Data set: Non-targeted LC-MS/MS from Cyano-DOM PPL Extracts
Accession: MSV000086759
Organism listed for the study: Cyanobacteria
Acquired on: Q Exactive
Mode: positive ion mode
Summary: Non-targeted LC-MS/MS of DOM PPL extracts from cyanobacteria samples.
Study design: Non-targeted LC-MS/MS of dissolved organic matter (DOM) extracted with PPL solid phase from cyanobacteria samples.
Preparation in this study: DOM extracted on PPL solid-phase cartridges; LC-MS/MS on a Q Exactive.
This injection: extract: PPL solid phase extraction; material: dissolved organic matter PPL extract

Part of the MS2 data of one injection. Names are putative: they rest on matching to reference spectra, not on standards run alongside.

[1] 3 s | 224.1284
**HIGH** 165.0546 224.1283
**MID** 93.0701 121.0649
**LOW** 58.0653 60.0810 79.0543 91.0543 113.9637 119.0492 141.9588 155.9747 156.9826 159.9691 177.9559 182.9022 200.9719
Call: Ion formula C12H18NO3+; adduct and structure open. Confidence 1.00.
Peak formulas, by exact mass: m/z 58.0653 C3H8N+; m/z 60.0810 C3H10N+; m/z 79.0543 C6H7+; m/z 91.0543 C7H7+; m/z 93.0701 C7H9+; m/z 119.0492 C8H7O+; m/z 121.0649 C8H9O+; m/z 165.0546 C9H9O3+ loss of C3H9N; m/z 224.1283 C12H18NO3+ precursor
Possible structures for C12H18NO3 [M]+ (probability): 10% tyrosine betaine, C[N+](C)(C)C(Cc1ccc(O)cc1)C(=O)O; 5% C[N+](C)(C)CC(OC(=O)O)c1ccccc1 (in silico); 85% something else

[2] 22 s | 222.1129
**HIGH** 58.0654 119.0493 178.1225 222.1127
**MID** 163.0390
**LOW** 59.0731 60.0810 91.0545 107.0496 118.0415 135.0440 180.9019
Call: Ion formula C12H16NO3+; adduct and structure open. Confidence 1.00.
Peak formulas, by exact mass: m/z 58.0654 C3H8N+; m/z 60.0810 C3H10N+; m/z 91.0545 C7H7+; m/z 119.0493 C8H7O+; m/z 135.0440 C8H7O2+ loss of C4H9NO; m/z 163.0390 C9H7O3+ loss of C3H9N; m/z 178.1225 C11H16NO+ loss of CO2; m/z 222.1127 C12H16NO3+ precursor
Possible structures for C12H16NO3 [M]+ (probability): 9% C[N+](C)(C)CC(=O)c1ccc(C(=O)O)cc1 (in silico); 7% C[N+](C)(C)C(C(=O)O)C(=O)c1ccccc1 (in silico); 84% something else

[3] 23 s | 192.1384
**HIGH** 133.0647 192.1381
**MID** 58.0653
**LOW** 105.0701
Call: Ion formula C12H18NO+; adduct and structure open. Confidence 0.91.
Peak formulas, by exact mass: m/z 58.0653 C3H8N+; m/z 105.0701 C8H9+ loss of C4H9NO; m/z 133.0647 C9H9O+ loss of C3H9N; m/z 192.1381 C12H18NO+ precursor
Possible structures for C12H18NO [M]+ (probability): 30% (4-acetylphenyl)methyl-trimethylazanium, CC(=O)c1ccc(C[N+](C)(C)C)cc1; 70% something else

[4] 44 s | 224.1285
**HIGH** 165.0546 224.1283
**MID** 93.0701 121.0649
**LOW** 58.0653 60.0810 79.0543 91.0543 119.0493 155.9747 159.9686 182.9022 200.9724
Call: Ion formula C12H18NO3+; adduct and structure open. Confidence 1.00.
Peak formulas, by exact mass: m/z 58.0653 C3H8N+; m/z 60.0810 C3H10N+; m/z 79.0543 C6H7+; m/z 91.0543 C7H7+; m/z 93.0701 C7H9+; m/z 119.0493 C8H7O+; m/z 121.0649 C8H9O+; m/z 165.0546 C9H9O3+ loss of C3H9N; m/z 224.1283 C12H18NO3+ precursor

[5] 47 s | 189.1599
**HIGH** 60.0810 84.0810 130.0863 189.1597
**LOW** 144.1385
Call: Ion formula C9H21N2O2+; adduct and structure open. Confidence 1.00.
Peak formulas, by exact mass: m/z 60.0810 C3H10N+; m/z 84.0810 C5H10N+; m/z 130.0863 C6H12NO2+ loss of C3H9N; m/z 189.1597 C9H21N2O2+ precursor

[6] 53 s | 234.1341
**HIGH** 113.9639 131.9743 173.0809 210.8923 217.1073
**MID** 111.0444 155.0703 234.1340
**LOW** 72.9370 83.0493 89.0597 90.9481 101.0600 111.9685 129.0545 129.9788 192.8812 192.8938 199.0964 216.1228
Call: Ion formula C10H20NO5+; adduct and structure open. Confidence 0.98.
Peak formulas, by exact mass: m/z 89.0597 C4H9O2+; m/z 111.0444 C6H7O2+; m/z 129.0545 C6H9O3+; m/z 155.0703 C8H11O3+ loss of C2H9NO2; m/z 173.0809 C8H13O4+ loss of C2H7NO; m/z 199.0964 C10H15O4+ loss of H2O + NH3; m/z 216.1228 C10H18NO4+ loss of H2O; m/z 217.1073 C10H17O5+ loss of NH3; m/z 234.1340 C10H20NO5+ precursor

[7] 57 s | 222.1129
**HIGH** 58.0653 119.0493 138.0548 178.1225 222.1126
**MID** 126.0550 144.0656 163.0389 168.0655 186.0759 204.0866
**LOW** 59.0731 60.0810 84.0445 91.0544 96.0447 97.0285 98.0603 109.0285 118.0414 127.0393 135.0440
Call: Ion formula C12H16NO3+; adduct and structure open. Confidence 1.00.
Peak formulas, by exact mass: m/z 58.0653 C3H8N+; m/z 84.0445 C4H6NO+; m/z 91.0544 C7H7+; m/z 96.0447 C5H6NO+; m/z 98.0603 C5H8NO+; m/z 119.0493 C8H7O+; m/z 126.0550 C6H8NO2+ loss of C6H8O; m/z 135.0440 C8H7O2+ loss of C4H9NO; m/z 138.0548 C7H8NO2+ loss of C5H8O; m/z 144.0656 C6H10NO3+ loss of C6H6; m/z 163.0389 C9H7O3+ loss of C3H9N; m/z 168.0655 C8H10NO3+ loss of C4H6; m/z 178.1225 C11H16NO+ loss of CO2; m/z 222.1126 C12H16NO3+ precursor

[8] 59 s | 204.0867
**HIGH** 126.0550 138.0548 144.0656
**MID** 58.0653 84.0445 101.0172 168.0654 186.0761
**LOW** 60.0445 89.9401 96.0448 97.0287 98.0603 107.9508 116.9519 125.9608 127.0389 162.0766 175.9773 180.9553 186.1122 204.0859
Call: Ion formula C8H14NO5+; adduct and structure open. Confidence 1.00.
Peak formulas, by exact mass: m/z 58.0653 C3H8N+; m/z 60.0445 C2H6NO+; m/z 84.0445 C4H6NO+; m/z 96.0448 C5H6NO+; m/z 98.0603 C5H8NO+; m/z 126.0550 C6H8NO2+ loss of C2H6O3; m/z 138.0548 C7H8NO2+ loss of CH6O3; m/z 144.0656 C6H10NO3+ loss of C2H4O2; m/z 168.0654 C8H10NO3+ loss of 2 H2O; m/z 186.0761 C8H12NO4+ loss of H2O; m/z 204.0859 C8H14NO5+ precursor

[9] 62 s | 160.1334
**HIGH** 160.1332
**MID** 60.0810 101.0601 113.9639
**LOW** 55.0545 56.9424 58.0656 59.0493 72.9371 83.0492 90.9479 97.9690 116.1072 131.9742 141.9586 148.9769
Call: Ion formula C8H18NO2+; adduct and structure open. Confidence 1.00.
Peak formulas, by exact mass: m/z 55.0545 C4H7+; m/z 60.0810 C3H10N+; m/z 83.0492 C5H7O+ loss of C3H11NO; m/z 101.0601 C5H9O2+ loss of C3H9N; m/z 160.1332 C8H18NO2+ precursor

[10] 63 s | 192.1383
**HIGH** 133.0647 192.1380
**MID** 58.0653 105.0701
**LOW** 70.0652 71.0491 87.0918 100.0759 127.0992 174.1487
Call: Ion formula C12H18NO+; adduct and structure open. Confidence 0.91.
Peak formulas, by exact mass: m/z 58.0653 C3H8N+; m/z 71.0491 C4H7O+; m/z 105.0701 C8H9+ loss of C4H9NO; m/z 133.0647 C9H9O+ loss of C3H9N; m/z 192.1380 C12H18NO+ precursor
Possible structures for C12H18NO [M]+ (probability): 30% (4-acetylphenyl)methyl-trimethylazanium, CC(=O)c1ccc(C[N+](C)(C)C)cc1; 70% something else

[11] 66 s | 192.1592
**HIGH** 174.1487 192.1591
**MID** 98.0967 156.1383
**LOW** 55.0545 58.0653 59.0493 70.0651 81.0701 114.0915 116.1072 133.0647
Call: Neutral formula C9H21NO3 ([M+H]+); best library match Triisopropanolamine, SMILES N(CC(C)O)(CC(C)O)CC(C)O. A positional isomer or stereoisomer could give the same spectrum.
Peak formulas, by exact mass: m/z 59.0493 C3H7O+; m/z 81.0701 C6H9+; m/z 98.0967 C6H12N+ loss of C3H10O3; m/z 114.0915 C6H12NO+ loss of C3H10O2; m/z 116.1072 C6H14NO+ loss of C3H8O2; m/z 156.1383 C9H18NO+ loss of 2 H2O; m/z 174.1487 C9H20NO2+ loss of H2O; m/z 192.1591 C9H22NO3+ precursor

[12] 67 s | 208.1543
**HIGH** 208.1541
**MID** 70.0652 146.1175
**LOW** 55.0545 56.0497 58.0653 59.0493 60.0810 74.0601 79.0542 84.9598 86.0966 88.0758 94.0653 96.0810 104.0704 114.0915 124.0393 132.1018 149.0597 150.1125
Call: Ion formula C9H22NO4+; adduct and structure open. Confidence 1.00.
Peak formulas, by exact mass: m/z 56.0497 C3H6N+; m/z 58.0653 C3H8N+; m/z 59.0493 C3H7O+; m/z 70.0652 C4H8N+; m/z 74.0601 C3H8NO+; m/z 86.0966 C5H12N+; m/z 88.0758 C4H10NO+; m/z 96.0810 C6H10N+; m/z 114.0915 C6H12NO+ loss of C3H10O3; m/z 132.1018 C6H14NO2+ loss of C3H8O2; m/z 146.1175 C7H16NO2+ loss of C2H6O2; m/z 150.1125 C6H16NO3+ loss of C3H6O; m/z 208.1541 C9H22NO4+ precursor
Possible structures for C9H22NO4 [M]+ (probability): 19% tris(2-hydroxyethyl)-(2-hydroxypropyl)azanium, CC(O)C[N+](CCO)(CCO)CCO; 81% something else

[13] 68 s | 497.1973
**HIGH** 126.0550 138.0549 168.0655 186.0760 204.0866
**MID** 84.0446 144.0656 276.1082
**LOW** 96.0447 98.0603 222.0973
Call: [M+H]+, C19H32N2O13, CC(=O)NC1C(OC2C(CO)OC(O)C(NC(C)=O)C2OC(C)C(=O)O)OC(CO)C(O)C1O, (NAG)(NAM)-None [level 2].
Peak formulas, by exact mass: m/z 84.0446 C4H6NO+; m/z 98.0603 C5H8NO+; m/z 126.0550 C6H8NO2+; m/z 138.0549 C7H8NO2+; m/z 144.0656 C6H10NO3+; m/z 168.0655 C8H10NO3+; m/z 186.0760 C8H12NO4+; m/z 204.0866 C8H14NO5+ HexNAc oxonium; m/z 276.1082 C11H18NO7+ (piece *C1C(CO)OC(O)C(NC(C)=O)C1OC(C)C(=O)O)

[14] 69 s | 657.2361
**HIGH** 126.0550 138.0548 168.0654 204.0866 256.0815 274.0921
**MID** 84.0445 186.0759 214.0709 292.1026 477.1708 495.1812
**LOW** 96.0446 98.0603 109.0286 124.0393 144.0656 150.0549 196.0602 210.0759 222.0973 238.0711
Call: Ion formula C25H41N2O18+; adduct and structure open. Confidence 1.00.
Peak formulas, by exact mass: m/z 84.0445 C4H6NO+; m/z 96.0446 C5H6NO+; m/z 98.0603 C5H8NO+; m/z 109.0286 C6H5O2+; m/z 124.0393 C6H6NO2+; m/z 126.0550 C6H8NO2+; m/z 138.0548 C7H8NO2+; m/z 144.0656 C6H10NO3+; m/z 150.0549 C8H8NO2+; m/z 168.0654 C8H10NO3+; m/z 186.0759 C8H12NO4+; m/z 196.0602 C9H10NO4+; m/z 204.0866 C8H14NO5+; m/z 210.0759 C10H12NO4+; m/z 214.0709 C9H12NO5+; m/z 222.0973 C8H16NO6+; m/z 238.0711 C11H12NO5+; m/z 256.0815 C11H14NO6+; m/z 274.0921 C11H16NO7+; m/z 292.1026 C11H18NO8+; m/z 477.1708 C19H29N2O12+; m/z 495.1812 C19H31N2O13+

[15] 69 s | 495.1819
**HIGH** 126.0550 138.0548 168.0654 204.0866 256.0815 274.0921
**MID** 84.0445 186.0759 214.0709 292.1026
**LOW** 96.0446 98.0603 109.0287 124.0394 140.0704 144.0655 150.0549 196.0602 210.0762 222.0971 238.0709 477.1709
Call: Ion formula C19H31N2O13+; adduct and structure open. Confidence 0.99.
Peak formulas, by exact mass: m/z 84.0445 C4H6NO+; m/z 96.0446 C5H6NO+; m/z 98.0603 C5H8NO+; m/z 109.0287 C6H5O2+; m/z 124.0394 C6H6NO2+; m/z 126.0550 C6H8NO2+; m/z 138.0548 C7H8NO2+; m/z 140.0704 C7H10NO2+; m/z 144.0655 C6H10NO3+; m/z 150.0549 C8H8NO2+; m/z 168.0654 C8H10NO3+; m/z 186.0759 C8H12NO4+; m/z 196.0602 C9H10NO4+; m/z 204.0866 C8H14NO5+; m/z 210.0762 C10H12NO4+; m/z 214.0709 C9H12NO5+; m/z 222.0971 C8H16NO6+; m/z 238.0709 C11H12NO5+; m/z 256.0815 C11H14NO6+; m/z 274.0921 C11H16NO7+; m/z 292.1026 C11H18NO8+; m/z 477.1709 C19H29N2O12+ loss of H2O

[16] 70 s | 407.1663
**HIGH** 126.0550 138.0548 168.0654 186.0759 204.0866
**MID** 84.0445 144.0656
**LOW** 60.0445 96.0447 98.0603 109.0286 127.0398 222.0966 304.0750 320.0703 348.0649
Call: Ion formula C16H27N2O10+; adduct and structure open. Class: Organooxygen compounds. Confidence 1.00.
Peak formulas, by exact mass: m/z 84.0445 C4H6NO+; m/z 96.0447 C5H6NO+; m/z 98.0603 C5H8NO+; m/z 126.0550 C6H8NO2+; m/z 138.0548 C7H8NO2+; m/z 144.0656 C6H10NO3+; m/z 168.0654 C8H10NO3+; m/z 186.0759 C8H12NO4+; m/z 204.0866 C8H14NO5+

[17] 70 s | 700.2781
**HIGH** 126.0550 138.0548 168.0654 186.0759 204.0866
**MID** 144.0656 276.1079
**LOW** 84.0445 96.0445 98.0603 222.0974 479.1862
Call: Ion C27H46N3O18+, likely [M+H]+ of C27H45N3O18; structure open. Confidence 0.99.
Peak formulas, by exact mass: m/z 84.0445 C4H6NO+; m/z 98.0603 C5H8NO+; m/z 126.0550 C6H8NO2+; m/z 138.0548 C7H8NO2+; m/z 144.0656 C6H10NO3+; m/z 168.0654 C8H10NO3+; m/z 186.0759 C8H12NO4+; m/z 204.0866 C8H14NO5+; m/z 222.0974 C8H16NO6+; m/z 276.1079 C11H18NO7+; m/z 479.1862 C19H31N2O12+
Possible structures for C27H45N3O18 [M+H]+ (probability): 47% CC(=O)NC1C(O)OC(CO)C(OC2OC(CO)C(OC3OC(CO)C(O)C(O)C3NC(C)=O)C(OC(C)C(=O)O)C2NC(C)=O)C1O; 53% something else

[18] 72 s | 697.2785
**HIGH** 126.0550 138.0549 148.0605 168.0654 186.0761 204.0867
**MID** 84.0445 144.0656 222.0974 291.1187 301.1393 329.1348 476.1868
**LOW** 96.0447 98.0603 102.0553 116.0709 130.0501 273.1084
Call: Ion C27H45N4O17+, likely [M+H]+ of C27H44N4O17; structure open. Confidence 0.92.
Peak formulas, by exact mass: m/z 84.0445 C4H6NO+; m/z 96.0447 C5H6NO+; m/z 102.0553 C4H8NO2+; m/z 116.0709 C5H10NO2+; m/z 126.0550 C6H8NO2+; m/z 130.0501 C5H8NO3+; m/z 138.0549 C7H8NO2+; m/z 144.0656 C6H10NO3+; m/z 148.0605 C5H10NO4+; m/z 168.0654 C8H10NO3+; m/z 186.0761 C8H12NO4+; m/z 204.0867 C8H14NO5+; m/z 222.0974 C8H16NO6+; m/z 301.1393 C13H21N2O6+; m/z 476.1868 C19H30N3O11+
Possible structures for C27H44N4O17 [M+H]+ (probability): 25% (NAG)(NAM)-Ae, CC(=O)NC1C(OC2C(CO)OC(O)C(NC(C)=O)C2OC(C)C(=O)NC(C)C(=O)NC(CCC(=O)O)C(=O)O)OC(CO)C(O)C1O; 75% something else

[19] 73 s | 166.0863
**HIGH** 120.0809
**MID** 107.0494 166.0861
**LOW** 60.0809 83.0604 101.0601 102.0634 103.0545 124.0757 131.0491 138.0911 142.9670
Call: Ion formula C9H12NO2+; adduct and structure open. Confidence 1.00.
Peak formulas, by exact mass: m/z 107.0494 C7H7O+ loss of C2H5NO; m/z 120.0809 C8H10N+ loss of CH2O2; m/z 166.0861 C9H12NO2+ precursor

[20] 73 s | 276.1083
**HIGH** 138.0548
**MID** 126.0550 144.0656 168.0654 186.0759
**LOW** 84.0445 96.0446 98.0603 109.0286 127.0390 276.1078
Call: Ion formula C11H18NO7+; adduct and structure open. Class: Organooxygen compounds. Confidence 1.00.
Peak formulas, by exact mass: m/z 96.0446 C5H6NO+; m/z 98.0603 C5H8NO+; m/z 126.0550 C6H8NO2+; m/z 138.0548 C7H8NO2+; m/z 144.0656 C6H10NO3+; m/z 168.0654 C8H10NO3+; m/z 186.0759 C8H12NO4+ loss of C3H6O3; m/z 276.1078 C11H18NO7+ precursor

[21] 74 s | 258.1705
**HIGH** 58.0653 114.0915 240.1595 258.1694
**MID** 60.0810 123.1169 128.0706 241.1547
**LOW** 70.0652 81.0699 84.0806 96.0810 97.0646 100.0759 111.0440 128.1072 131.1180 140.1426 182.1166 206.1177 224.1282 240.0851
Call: Ion C13H24NO4+, likely [M+H]+ of C13H23NO4; structure open. Confidence 0.73.
Peak formulas, by exact mass: m/z 58.0653 C3H8N+; m/z 60.0810 C3H10N+; m/z 70.0652 C4H8N+; m/z 81.0699 C6H9+; m/z 84.0806 C5H10N+; m/z 96.0810 C6H10N+; m/z 100.0759 C5H10NO+; m/z 111.0440 C6H7O2+; m/z 114.0915 C6H12NO+; m/z 123.1169 C9H15+; m/z 128.0706 C6H10NO2+; m/z 128.1072 C7H14NO+; m/z 140.1426 C9H18N+; m/z 182.1166 C10H16NO2+ loss of C3H8O2; m/z 206.1177 C12H16NO2+ loss of CH8O2; m/z 224.1282 C12H18NO3+ loss of CH6O; m/z 240.1595 C13H22NO3+ loss of H2O; m/z 258.1694 C13H24NO4+ precursor
Possible structures for C13H23NO4 [M+H]+ (probability): 43% 4-oxo-4-(2,2,6,6-tetramethylpiperidin-4-yl)oxybutanoic acid, CC1(C)CC(OC(=O)CCC(=O)O)CC(C)(C)N1; 3% COC(=O)CC(=O)OC1CC(C)(C)NC(C)(C)C1; 54% something else

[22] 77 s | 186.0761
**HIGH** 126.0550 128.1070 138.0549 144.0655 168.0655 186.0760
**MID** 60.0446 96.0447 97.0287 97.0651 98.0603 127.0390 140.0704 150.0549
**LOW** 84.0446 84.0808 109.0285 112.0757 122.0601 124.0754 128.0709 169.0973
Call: Ion formula C8H12NO4+; adduct and structure open. Confidence 0.99. Possibly an in-source product of 20.
Peak formulas, by exact mass: m/z 60.0446 C2H6NO+; m/z 84.0446 C4H6NO+; m/z 84.0808 C5H10N+; m/z 96.0447 C5H6NO+ loss of C3H6O3; m/z 97.0287 C5H5O2+ loss of C3H7NO2; m/z 97.0651 C6H9O+ loss of C2H3NO3; m/z 98.0603 C5H8NO+ loss of C3H4O3; m/z 109.0285 C6H5O2+ loss of C2H7NO2; m/z 112.0757 C6H10NO+ loss of C2H2O3; m/z 122.0601 C7H8NO+ loss of CH2O2 + H2O; m/z 124.0754 C7H10NO+ loss of CH2O3; m/z 126.0550 C6H8NO2+ loss of C2H4O2; m/z 127.0390 C6H7O3+ loss of C2H5NO; m/z 128.0709 C6H10NO2+ loss of C2H2O2; m/z 138.0549 C7H8NO2+ loss of CH4O2; m/z 140.0704 C7H10NO2+ loss of CH2O2; m/z 144.0655 C6H10NO3+ loss of C2H2O; m/z 150.0549 C8H8NO2+ loss of 2 H2O; m/z 168.0655 C8H10NO3+ loss of H2O; m/z 186.0760 C8H12NO4+ precursor

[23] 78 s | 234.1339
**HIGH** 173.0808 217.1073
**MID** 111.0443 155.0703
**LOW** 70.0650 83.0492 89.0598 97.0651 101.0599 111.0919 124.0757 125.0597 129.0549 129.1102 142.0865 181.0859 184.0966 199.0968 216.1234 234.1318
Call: Ion formula C10H20NO5+; adduct and structure open. Confidence 1.00.
Peak formulas, by exact mass: m/z 89.0598 C4H9O2+; m/z 101.0599 C5H9O2+; m/z 111.0443 C6H7O2+; m/z 125.0597 C7H9O2+; m/z 129.0549 C6H9O3+; m/z 155.0703 C8H11O3+ loss of C2H9NO2; m/z 173.0808 C8H13O4+ loss of C2H7NO; m/z 184.0966 C9H14NO3+ loss of CH6O2; m/z 199.0968 C10H15O4+ loss of H2O + NH3; m/z 217.1073 C10H17O5+ loss of NH3; m/z 234.1318 C10H20NO5+ precursor

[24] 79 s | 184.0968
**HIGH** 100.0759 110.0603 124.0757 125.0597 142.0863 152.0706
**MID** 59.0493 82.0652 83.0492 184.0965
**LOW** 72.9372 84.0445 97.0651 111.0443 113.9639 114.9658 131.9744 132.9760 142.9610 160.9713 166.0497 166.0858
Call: Ion formula C9H14NO3+; adduct and structure open. Confidence 0.99.
Peak formulas, by exact mass: m/z 59.0493 C3H7O+; m/z 82.0652 C5H8N+; m/z 83.0492 C5H7O+; m/z 97.0651 C6H9O+ loss of C3H5NO2; m/z 100.0759 C5H10NO+ loss of C4H4O2; m/z 110.0603 C6H8NO+ loss of C3H6O2; m/z 124.0757 C7H10NO+ loss of C2H4O2; m/z 125.0597 C7H9O2+ loss of C2H5NO; m/z 142.0863 C7H12NO2+ loss of C2H2O; m/z 152.0706 C8H10NO2+ loss of CH4O; m/z 166.0858 C9H12NO2+ loss of H2O; m/z 184.0965 C9H14NO3+ precursor

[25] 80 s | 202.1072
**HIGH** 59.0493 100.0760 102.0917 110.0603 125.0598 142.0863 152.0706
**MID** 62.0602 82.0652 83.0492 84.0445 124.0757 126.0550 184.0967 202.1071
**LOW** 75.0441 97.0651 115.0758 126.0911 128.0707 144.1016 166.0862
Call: Ion formula C9H16NO4+; adduct and structure open. Confidence 0.93.
Peak formulas, by exact mass: m/z 59.0493 C3H7O+; m/z 62.0602 C2H8NO+; m/z 75.0441 C3H7O2+; m/z 82.0652 C5H8N+; m/z 83.0492 C5H7O+; m/z 84.0445 C4H6NO+; m/z 97.0651 C6H9O+; m/z 100.0760 C5H10NO+; m/z 102.0917 C5H12NO+; m/z 110.0603 C6H8NO+ loss of C3H8O3; m/z 124.0757 C7H10NO+ loss of C2H6O3; m/z 125.0598 C7H9O2+ loss of C2H7NO2; m/z 126.0550 C6H8NO2+ loss of C3H8O2; m/z 142.0863 C7H12NO2+ loss of C2H4O2; m/z 144.1016 C7H14NO2+ loss of C2H2O2; m/z 152.0706 C8H10NO2+ loss of CH6O2; m/z 184.0967 C9H14NO3+ loss of H2O; m/z 202.1071 C9H16NO4+ precursor
